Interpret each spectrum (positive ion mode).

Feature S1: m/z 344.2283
70.066		161
72.081		55
89.060		999 (C4H9O2+ from *CCOCCO)
133.086		678 (C6H13O3+ from *CCOCCOCCO)
177.112		153 (C8H17O4+ from *CCOCCOCCOCCO)
245.150		106
327.202		274 (C14H31O8+)
Annotation: heptaethylene glycol, OCCOCCOCCOCCOCCOCCOCCO; C14H30O8, [M+NH4]+. No standard was run. Class: Organooxygen compounds. Estimated probability 0.95. It comes off at 1.9 min.
Chance of each structure for C14H30O8 [M+NH4]+: heptaethylene glycol, OCCOCCOCCOCCOCCOCCOCCO: 0.95; something else: 0.05

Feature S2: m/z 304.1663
70.066		103 (C4H8N+)
72.081		999 (C4H10N+ valine immonium)
132.081		73 (C9H10N+ from *Cc1c[nH]c2ccccc12)
144.081		94 (C10H10N+)
146.060		103 (C9H8NO+)
159.092		234 (C10H11N2+ tryptophan immonium)
188.071		979 (C11H10NO2+ from *C(Cc1c[nH]c2ccccc12)C(=O)O)
205.098		676 (C11H13N2O2+ from *NC(Cc1c[nH]c2ccccc12)C(=O)O)
287.139		109 (C16H19N2O3+)
304.167		121 (C16H22N3O3+ precursor)
Annotation: [M+H]+ of Val-trp (C16H21N3O3); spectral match. CC(C)C(N)C(=O)NC(Cc1c[nH]c2ccccc12)C(=O)O. (Organic acids and derivatives > Carboxylic acids and derivatives). It comes off at 2.0 min.

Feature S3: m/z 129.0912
55.018		62 (C3H3O+)
55.055		677 (C4H7+)
56.965		63
69.070		500 (C5H9+)
83.086		999 (C6H11+)
84.045		136
87.081		42 (C5H11O+)
111.081		103 (C7H11O+)
113.036		44
129.091		44 (C7H13O2+ precursor)
Annotation: C7H13O2+; most likely C7H12O2 as [M+H]+. No structure assigned. Class: Lactones. Estimated probability 0.92. It comes off at 1.7 min.
Chance of each structure for C7H12O2 [M+H]+: CCC1CCCC(=O)O1: 0.04; 4-butan-2-yloxetan-2-one, CCC(C)C1CC(=O)O1: 0.04; CC1CCC(=O)OC1C: 0.04; something else: 0.88

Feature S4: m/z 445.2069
111.044		173 (C6H7O2+)
147.081		72 (C10H11O+)
159.117		75 (C12H15+)
175.075		113 (C11H11O2+)
187.112		85 (C13H15O+)
193.086		233 (C11H13O3+)
199.112		93 (C14H15O+)
217.123		80 (C14H17O2+)
247.133		215 (C15H19O3+)
265.143		999 (C15H21O4+)
Annotation: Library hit: C1(OC2OC(CO)C(O)C(O)C2O)CC2(C)COC(C)(C1)C2(O)C=CC(C)=CC(=O)O; C21H32O10; [M+H]+. Isomers are not excluded. Compound class: Lipids and lipid-like molecules > Prenol lipids. It comes off at 2.1 min.

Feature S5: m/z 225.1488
85.029		958 (C4H5O2+)
95.049		405 (C6H7O+)
99.044		331 (C5H7O2+)
111.081		206 (C7H11O+)
121.101		239
123.081		294
123.117		999 (C9H15+)
149.096		373 (C10H13O+)
161.097		218 (C11H13O+)
207.138		478 (C13H19O2+)
Annotation: Composition C13H21O3+; not identified further. Estimated probability 1.00. It comes off at 1.9 min.

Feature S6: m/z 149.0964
79.055		77 (C6H7+)
91.054		201 (C7H7+)
93.070		208 (C7H9+)
105.070		142 (C8H9+)
107.086		333 (C8H11+)
121.065		121 (C8H9O+)
121.101		197
122.019		141
131.086		275 (C10H11+)
149.096		999 (C10H13O+ precursor)
Annotation: Composition C10H13O+; not identified further. Estimated probability 1.00. It comes off at 2.0 min.

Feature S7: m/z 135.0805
55.018		153 (C3H3O+)
56.965		78
79.055		460 (C6H7+)
91.054		239 (C7H7+)
93.070		261 (C7H9+)
105.070		98 (C8H9+)
107.086		488 (C8H11+)
109.065		55 (C7H9O+)
117.070		120 (C9H9+)
135.081		999 (C9H11O+ precursor)
Annotation: Composition C9H11O+; not identified further. Estimated probability 1.00. It comes off at 2.0 min.

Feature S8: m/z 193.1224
59.050		720 (C3H7O+)
93.070		190 (C7H9+)
105.070		126 (C8H9+)
107.086		118 (C8H11+)
133.101		302 (C10H13+)
135.081		999 (C9H11O+)
147.081		87 (C10H11O+)
175.112		108 (C12H15O+)
179.034		87
193.122		107 (C12H17O2+ precursor)
Annotation: Composition C12H17O2+; not identified further. Estimated probability 1.00. It comes off at 1.8 min.

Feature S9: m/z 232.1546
95.086		186 (C7H11+)
99.044		205 (C5H7O2+)
107.086		283 (C8H11+)
119.086		178 (C9H11+)
133.101		272 (C10H13+)
137.096		296 (C9H13O+)
151.112		573 (C10H15O+)
179.107		999 (C11H15O2+)
197.117		873 (C11H17O3+)
215.128		408 (C11H19O4+)
Annotation: Composition C11H22NO4+; not identified further. Estimated probability 1.00. It comes off at 2.1 min.

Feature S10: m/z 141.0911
56.965		191
57.034		203 (C3H5O+)
67.055		142 (C5H7+)
69.070		151 (C5H9+)
81.070		299 (C6H9+)
95.049		162 (C6H7O+)
95.086		474 (C7H11+)
97.065		999 (C6H9O+)
113.096		451 (C7H13O+)
123.081		180
Annotation: Composition C8H13O2+; not identified further. Estimated probability 0.97. It comes off at 1.7 min.
Chance of each structure for C8H12O2 [M+H]+: 4-oxo-oct-2-enal, CCCCC(=O)C=CC=O: 0.09; CCCC=CC(=O)CC=O (in silico): 0.05; 4-methyl-3-oxohept-4-enal, CCC=C(C)C(=O)CC=O: 0.04; 5-methyl-4-oxohept-2-enal, CCC(C)C(=O)C=CC=O: 0.03; something else: 0.79

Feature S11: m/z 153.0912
79.055		592 (C6H7+)
93.070		999 (C7H9+)
95.049		617 (C6H7O+)
107.086		680 (C8H11+)
111.081		545 (C7H11O+)
125.096		619
126.091		371
131.036		258
135.081		490 (C9H11O+)
153.091		443 (C9H13O2+ precursor)
Annotation: Composition C9H13O2+; not identified further. Estimated probability 0.97. It comes off at 2.0 min.

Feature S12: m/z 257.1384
99.044		382 (C5H7O2+)
105.070		206 (C8H9+)
111.081		183 (C7H11O+)
123.081		242
133.065		641 (C9H9O+)
137.060		999 (C8H9O2+)
141.091		238 (C8H13O2+)
165.091		413 (C10H13O2+)
239.128		233 (C13H19O4+)
257.137		219 (C13H21O5+ precursor)
Annotation: Formula only (level 4): ion C13H21O5+; adduct uncertain. It comes off at 1.8 min.

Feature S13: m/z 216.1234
95.049		149 (C6H7O+)
97.065		47 (C6H9O+)
99.044		94 (C5H7O2+)
111.081		137 (C7H11O+)
135.081		106 (C9H11O+)
139.076		169 (C8H11O2+)
153.091		60 (C9H13O2+)
163.076		154 (C10H11O2+)
181.086		999 (C10H13O3+)
199.097		217 (C10H15O4+)
Annotation: C10H18NO4+; most likely C10H14O4 as [M+NH4]+. No structure assigned. Estimated probability 0.97. It comes off at 1.9 min.
Chance of each structure for C10H14O4 [M+NH4]+: 1-(2-methyl-5-oxooxolan-2-yl)pentane-1,4-dione, CC(=O)CCC(=O)C1(C)CCC(=O)O1: 0.15; 5-methyl-5-[(5-oxooxolan-2-yl)methyl]oxolan-2-one, CC1(CC2CCC(=O)O2)CCC(=O)O1: 0.03; something else: 0.82

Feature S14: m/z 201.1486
71.050		453 (C4H7O+)
81.070		328 (C6H9+)
95.086		569 (C7H11+)
97.065		708 (C6H9O+)
99.044		999 (C5H7O2+)
99.081		472 (C6H11O+)
137.096		324 (C9H13O+)
155.107		375 (C9H15O2+)
165.091		421
183.102		630
Annotation: C11H21O3+; most likely C11H20O3 as [M+H]+. No structure assigned. Estimated probability 0.94. It comes off at 1.7 min.

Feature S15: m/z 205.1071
79.055		69 (C6H7+)
81.070		158 (C6H9+)
95.086		221 (C7H11+)
105.070		92 (C8H9+)
123.081		999
141.091		161 (C8H13O2+)
151.076		526 (C9H11O2+)
169.086		303 (C9H13O3+)
187.097		220 (C9H15O4+)
188.071		59
Annotation: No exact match. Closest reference: Hydroxysebacic acid, O=C(O)CCCCCCC(O)CC(=O)O ([M+H]+ 219.1227), shifted by -14.0157 (-CH2). Ion C9H17O5+, neutral C9H16O5. Treat the relationship as a lead only. It comes off at 1.5 min.

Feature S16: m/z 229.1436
71.050		109 (C4H7O+)
95.049		649 (C6H7O+)
99.044		999 (C5H7O2+)
109.065		287 (C7H9O+)
133.101		128 (C10H13+)
135.081		371 (C9H11O+)
151.112		124 (C10H15O+)
153.091		241 (C9H13O2+)
169.123		276 (C10H17O2+)
175.112		93 (C12H15O+)
Annotation: C12H21O4+; most likely C12H20O4 as [M+H]+. No structure assigned. Estimated probability 0.96. It comes off at 1.8 min.

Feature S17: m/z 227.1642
69.034		161 (C4H5O+)
71.050		169 (C4H7O+)
99.044		233 (C5H7O2+)
107.086		144 (C8H11+)
109.065		145 (C7H9O+)
109.101		340 (C8H13+)
123.081		303
125.096		999
151.112		313 (C10H15O+)
209.154		265 (C13H21O2+)
Annotation: C13H23O3+; most likely C13H22O3 as [M+H]+. No structure assigned. Estimated probability 0.99. It comes off at 1.6 min.

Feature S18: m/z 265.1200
83.061		44 (C4H7N2+)
84.045		195 (C4H6NO+)
91.054		154 (C7H7+ benzyl/tropylium)
120.081		320
129.066		129 (C5H9N2O2+)
130.050		999 (C5H8NO3+ from *C(CCC(N)=O)C(=O)O)
136.076		155 (C8H10NO+ from *NC(=O)Cc1ccccc1)
147.077		119 (C5H11N2O3+ from *NC(CCC(N)=O)C(=O)O)
Annotation: Phenylacetylglutamine, C13H16N2O4, [M+H]+, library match (level 2). SMILES NC(=O)CCC(NC(=O)Cc1ccccc1)C(=O)O. Belongs to Carboxylic acids and derivatives. It comes off at 1.6 min.

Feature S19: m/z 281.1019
81.034		999 (C5H5O+)
191.070		207 (C11H11O3+)
204.078		258 (C12H12O3+•)
209.081		177 (C11H13O4+)
220.074		175 (C12H12O4+•)
221.081		558 (C12H13O4+)
223.096		252 (C12H15O4+)
235.097		241 (C13H15O4+)
263.092		938 (C14H15O5+)
281.101		340 (C14H17O6+ precursor)
Annotation: Composition C14H17O6+; not identified further. Estimated probability 0.99. It comes off at 1.8 min.

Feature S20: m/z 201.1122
81.070		152 (C6H9+)
95.086		192 (C7H11+)
99.044		999 (C5H7O2+)
123.081		232
127.076		215 (C7H11O2+)
137.096		270 (C9H13O+)
141.091		155 (C8H13O2+)
155.107		299 (C9H15O2+)
165.091		379 (C10H13O2+)
183.102		617 (C10H15O3+)
Annotation: C10H17O4+; most likely C10H16O4 as [M+H]+. No structure assigned. Estimated probability 0.91. It comes off at 1.6 min.
Chance of each structure for C10H16O4 [M+H]+: 6,9-dioxo-decanoic acid, CC(=O)CCC(=O)CCCCC(=O)O: 0.31; something else: 0.69

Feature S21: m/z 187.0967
79.055		138 (C6H7+)
81.070		273 (C6H9+)
95.086		414 (C7H11+)
105.070		125 (C8H9+)
123.081		999
141.091		155 (C8H13O2+)
151.076		195 (C9H11O2+)
169.086		77 (C9H13O3+)
187.097		64 (C9H15O4+ precursor)
Annotation: Composition C9H15O4+; not identified further. Estimated probability 1.00. It comes off at 2.0 min.

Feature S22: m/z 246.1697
85.029		142 (C4H5O2+)
86.097		999
95.049		225 (C6H7O+)
99.044		252 (C5H7O2+)
109.065		89 (C7H9O+)
135.081		113 (C9H11O+)
153.091		220 (C9H13O2+)
169.123		118 (C10H17O2+)
193.123		95 (C12H17O2+)
211.133		171 (C12H19O3+)
Annotation: Composition C12H24NO4+; not identified further. Estimated probability 1.00. It comes off at 1.8 min.

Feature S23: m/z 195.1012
89.060		386
93.070		247 (C7H9+)
107.086		492 (C8H11+)
121.101		505
131.086		243 (C10H11+)
135.044		385 (C8H7O2+)
135.081		604 (C9H11O+)
149.096		802 (C10H13O+)
177.091		383 (C11H13O2+)
195.101		999 (C11H15O3+ precursor)
Annotation: Formula only (level 4): ion C11H15O3+; adduct uncertain. It comes off at 1.5 min.

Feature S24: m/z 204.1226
55.055		107 (C4H7+)
81.070		127 (C6H9+)
83.086		342 (C6H11+)
95.086		198 (C7H11+)
111.081		107 (C7H11O+)
123.081		999
141.091		256 (C8H13O2+)
151.076		796 (C9H11O2+)
169.086		575 (C9H13O3+)
187.097		646 (C9H15O4+)
Annotation: Composition C9H18NO4+; not identified further. Estimated probability 1.00. It comes off at 1.8 min.

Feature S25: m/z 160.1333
62.061		999 (C2H8NO+)
71.086		351 (C5H11+)
95.086		42 (C7H11+)
97.065		43 (C6H9O+)
99.081		228 (C6H11O+)
113.964		49
142.123		69 (C8H16NO+)
143.107		190 (C8H15O2+)
160.133		44 (C8H18NO2+ precursor)
Annotation: Composition C8H18NO2+; not identified further. Class: Organonitrogen compounds. Estimated probability 1.00. It comes off at 2.1 min.

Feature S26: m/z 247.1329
95.049		632 (C6H7O+)
119.086		500 (C9H11+)
123.081		787
145.101		439 (C11H13+)
153.091		432 (C9H13O2+)
159.081		411 (C11H11O+)
199.112		999 (C14H15O+)
211.112		387 (C15H15O+)
211.133		521
247.133		837 (C15H19O3+ precursor)
Annotation: Composition C15H19O3+; not identified further. Estimated probability 1.00. It comes off at 2.1 min.

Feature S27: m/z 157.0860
55.018		163 (C3H3O+)
56.965		251
69.070		223 (C5H9+)
71.050		122 (C4H7O+)
93.070		196 (C7H9+)
97.065		414 (C6H9O+)
111.081		999 (C7H11O+)
125.003		253
139.076		367 (C8H11O2+)
157.085		145 (C8H13O3+ precursor)
Annotation: Composition C8H13O3+; not identified further. Estimated probability 1.00. It comes off at 1.9 min.

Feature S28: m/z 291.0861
123.044		512 (C7H7O2+)
139.039		999 (C7H7O3+)
147.044		178 (C9H7O2+)
161.060		45 (C10H9O2+)
165.055		166 (C9H9O3+)
207.066		85 (C11H11O4+)
291.086		48 (C15H15O6+ precursor)
Annotation: [M+H]+, C15H14O6, Oc1cc(O)c2c(c1)OC(c1ccc(O)c(O)c1)C(O)C2, epicatechin [level 2] Alternative with the same formula: 3`,4,4`,5,7-Pentahydroxyflavan (Oc1cc(O)c2c(c1)OC(c1ccc(O)c(O)c1)CC2O). Class: Phenylpropanoids and polyketides / Flavonoids. It comes off at 1.8 min.

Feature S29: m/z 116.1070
56.965		34
57.034		19 (C3H5O+)
57.070		28 (C4H9+)
69.070		18 (C5H9+)
71.086		160 (C5H11+)
74.060		230 (C3H8NO+)
86.060		17 (C4H8NO+)
88.076		162 (C4H10NO+)
99.081		33 (C6H11O+)
116.107		999 (C6H14NO+ precursor)
Annotation: Composition C6H14NO+; not identified further. Class: Fatty Acyls. Estimated probability 1.00. It comes off at 2.1 min.

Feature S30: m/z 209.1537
71.050		999 (C4H7O+)
93.070		442 (C7H9+)
99.044		556 (C5H7O2+)
105.070		440 (C8H9+)
107.086		447 (C8H11+)
119.086		838 (C9H11+)
131.086		551 (C10H11+)
133.101		856 (C10H13+)
151.112		929 (C10H15O+)
173.133		467 (C13H17+)
Annotation: C13H21O2+; most likely C13H20O2 as [M+H]+. No structure assigned. Estimated probability 0.78. It comes off at 2.1 min.
Chance of each structure for C13H20O2 [M+H]+: CC(=O)C=CC12OC1(C)CCCC2(C)C: 0.18; 3,5,5-trimethyl-4-(3-oxobutyl)cyclohex-2-en-1-one, CC(=O)CCC1C(C)=CC(=O)CC1(C)C: 0.09; something else: 0.73

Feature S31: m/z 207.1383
85.029		305 (C4H5O2+)
95.086		344 (C7H11+)
99.044		220 (C5H7O2+)
107.086		202 (C8H11+)
119.086		182 (C9H11+)
123.081		237
123.117		292 (C9H15+)
147.117		191 (C11H15+)
149.096		999 (C10H13O+)
207.138		706 (C13H19O2+ precursor)
Annotation: Composition C13H19O2+; not identified further. Estimated probability 1.00. It comes off at 1.9 min.

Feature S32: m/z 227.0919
73.029		437 (C3H5O2+)
95.049		62 (C6H7O+)
123.044		127 (C7H7O2+)
123.081		89
140.047		466 (C7H8O3+•)
149.096		64 (C10H13O+)
155.071		870 (C8H11O3+)
181.050		999 (C9H9O4+)
209.081		286 (C11H13O4+)
227.092		197 (C11H15O5+ precursor)
Annotation: C11H15O5+; most likely C11H14O5 as [M+H]+. No structure assigned. Class: Organooxygen compounds. Estimated probability 0.98. It comes off at 1.9 min.
Chance of each structure for C11H14O5 [M+H]+: COc1cc(C(=O)CCO)cc(OC)c1O: 0.44; COc1cc(C(=O)CCO)cc(CO)c1O: 0.03; something else: 0.53

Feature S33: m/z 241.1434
71.050		207 (C4H7O+)
95.049		124 (C6H7O+)
99.044		999 (C5H7O2+)
109.065		128 (C7H9O+)
123.081		141
127.075		127 (C7H11O2+)
135.081		138 (C9H11O+)
163.112		134 (C11H15O+)
205.123		190 (C13H17O2+)
223.133		248 (C13H19O3+)
Annotation: Composition C13H21O4+; not identified further. Estimated probability 0.99. It comes off at 2.1 min.

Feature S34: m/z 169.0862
67.055		79 (C5H7+)
79.054		228 (C6H7+)
81.070		258 (C6H9+)
95.086		810 (C7H11+)
105.070		177 (C8H9+)
111.081		108 (C7H11O+)
123.080		999
141.055		81
151.076		209 (C9H11O2+)
169.086		65 (C9H13O3+ precursor)
Annotation: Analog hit: Terrein | CCCC1CC(=O)C(=O)C1=O | [M+H]+ | delta +14.0157 | +CH2. Formula C9H12O3, [M+H]+. Most simply one more CH2 (methylated form or homolog), position undetermined. The scaffold is a hypothesis. It comes off at 2.1 min.

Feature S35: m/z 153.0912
79.055		60 (C6H7+)
81.070		72 (C6H9+)
93.070		130 (C7H9+)
95.049		999 (C6H7O+)
107.086		120 (C8H11+)
111.044		72 (C6H7O2+)
111.081		81 (C7H11O+)
125.060		114 (C7H9O2+)
135.081		74 (C9H11O+)
153.091		115 (C9H13O2+ precursor)
Annotation: Composition C9H13O2+; not identified further. Estimated probability 1.00. It comes off at 1.7 min.

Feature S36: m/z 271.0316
92.050		187 (C6H6N+ from *c1ccc(N)cc1)
108.044		327 (C6H6NO+)
156.012		999 (C6H6NO2S+ from *S(=O)(=O)c1ccc(N)cc1)
271.032		91 (C9H11N4O2S2+ precursor)
Annotation: [M+H]+, C9H10N4O2S2, c1(S(=O)(=O)Nc2nnc(C)s2)ccc(N)cc1, sulfamethizole [level 2]. (Benzene and substituted derivatives). It comes off at 2.1 min.

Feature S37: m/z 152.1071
56.965		33
93.070		45 (C7H9+)
95.049		127 (C6H7O+)
95.086		31 (C7H11+)
107.086		41 (C8H11+)
109.053		59 (C6H7NO+•)
109.065		63 (C7H9O+)
123.081		108
129.039		31
152.107		999 (C9H14NO+ precursor)
Annotation: C9H14NO+; most likely C9H13NO as [M+H]+. No structure assigned. Estimated probability 0.95. It comes off at 1.6 min.

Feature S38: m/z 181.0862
93.070		171 (C7H9+)
95.049		309 (C6H7O+)
99.044		304 (C5H7O2+)
107.086		139 (C8H11+)
121.065		157 (C8H9O+)
121.101		119
123.081		122
135.081		480 (C9H11O+)
163.076		999 (C10H11O2+)
181.086		500 (C10H13O3+ precursor)
Annotation: Composition C10H13O3+; not identified further. Estimated probability 1.00. It comes off at 1.9 min.

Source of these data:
Sample origin: Homo sapiens
Acquired on: Q Exactive
Study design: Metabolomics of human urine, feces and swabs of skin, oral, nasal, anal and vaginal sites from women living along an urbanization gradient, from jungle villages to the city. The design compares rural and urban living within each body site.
Sample: material: vagina; method: C18 positive ESI, Q Exactive; extract: ethanol-water (9:1); clinical group: healthy
Project: Amerindians UrbanizationGradient
Tags: feces, urine, skin, urban
Repository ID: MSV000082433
